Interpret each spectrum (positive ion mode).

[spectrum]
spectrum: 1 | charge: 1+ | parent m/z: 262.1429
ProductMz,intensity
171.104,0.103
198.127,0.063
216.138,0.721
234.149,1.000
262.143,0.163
Likely formula C15H19NO3 ([M+H]+, ion C15H20NO3+). It comes off at 3.1 min.
Peaks: 262.143 = C15H20NO3+ (precursor); 234.149 = C14H20NO2+ (CO lost); 216.138 = C14H18NO+ (CH2O2 lost); 198.127 = C14H16N+ (CH2O2 + H2O lost); 171.104 = C12H13N+•

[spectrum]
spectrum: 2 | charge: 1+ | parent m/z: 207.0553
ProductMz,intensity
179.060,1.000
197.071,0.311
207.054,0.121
Best structure, with high confidence: phenazine-1-carboxylic acid, O=C(O)c1cccc2nc3ccccc3nc12 (C13H8N2O2, [M+H-H2O]+). It comes off at 3.0 min.
Structure candidates for C13H8N2O2 [M+H-H2O]+, most likely first: 0.94 phenazine-1-carboxylic acid, O=C(O)c1cccc2nc3ccccc3nc12; 0.06 none of these
Peaks: 207.054 = C13H7N2O+ (precursor); 179.060 = C12H7N2+ (CO lost)

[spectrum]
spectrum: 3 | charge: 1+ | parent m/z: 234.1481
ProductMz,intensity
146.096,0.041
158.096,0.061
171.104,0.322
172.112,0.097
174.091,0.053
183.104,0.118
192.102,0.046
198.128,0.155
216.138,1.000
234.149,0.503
Ion formula C14H20NO2+; adduct and structure open. May be an in-source fragment of scan 1. It comes off at 3.1 min.
Peaks: 234.149 = C14H20NO2+ (precursor); 216.138 = C14H18NO+ (H2O lost); 198.128 = C14H16N+ (2 H2O lost); 192.102 = C11H14NO2+ (C3H6 lost); 183.104 = C13H13N+•; 174.091 = C11H12NO+ (C3H8O lost); 172.112 = C12H14N+ (C2H6O2 lost); 171.104 = C12H13N+•; 158.096 = C11H12N+ (C3H8O2 lost); 146.096 = C10H12N+ (C4H8O2 lost)

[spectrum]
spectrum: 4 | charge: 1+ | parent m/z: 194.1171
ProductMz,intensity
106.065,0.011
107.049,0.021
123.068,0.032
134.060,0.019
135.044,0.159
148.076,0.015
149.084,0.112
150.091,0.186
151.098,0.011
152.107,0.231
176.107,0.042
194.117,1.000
Ion formula C11H16NO2+; adduct and structure open. It comes off at 3.0 min.
Peaks: 194.117 = C11H16NO2+ (precursor); 176.107 = C11H14NO+ (H2O lost); 152.107 = C9H14NO+ (C2H2O lost); 150.091 = C9H12NO+ (C2H4O lost); 149.084 = C9H11NO+•; 148.076 = C9H10NO+ (C2H6O lost); 135.044 = C8H7O2+ (C3H9N lost); 134.060 = C8H8NO+ (C3H8O lost); 123.068 = C7H9NO+•; 107.049 = C7H7O+ (C4H9NO lost); 106.065 = C7H8N+ (C4H8O2 lost)

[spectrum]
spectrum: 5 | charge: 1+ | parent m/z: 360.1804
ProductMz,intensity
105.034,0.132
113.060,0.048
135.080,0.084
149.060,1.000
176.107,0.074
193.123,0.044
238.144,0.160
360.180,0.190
Ion formula C20H26NO5+; adduct and structure open. Class: Benzene and substituted derivatives. It comes off at 3.1 min.
Peaks: 360.180 = C20H26NO5+ (precursor); 238.144 = C13H20NO3+ (C7H6O2 lost); 193.123 = C12H17O2+ (C8H9NO3 lost); 176.107 = C11H14NO+ (C9H12O4 lost); 149.060 = C9H9O2+; 135.080 = C9H11O+; 113.060 = C6H9O2+; 105.034 = C7H5O+

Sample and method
Source: Homo sapiens
Acquired on: Q Exactive
Preparation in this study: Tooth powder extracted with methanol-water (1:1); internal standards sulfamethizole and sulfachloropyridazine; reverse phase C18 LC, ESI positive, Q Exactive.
Extract: methanol-water (1:1)
Clinical group: no disease reported
Method: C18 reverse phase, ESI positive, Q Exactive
Material: tooth powder
Dataset: phase2 1000 teeth
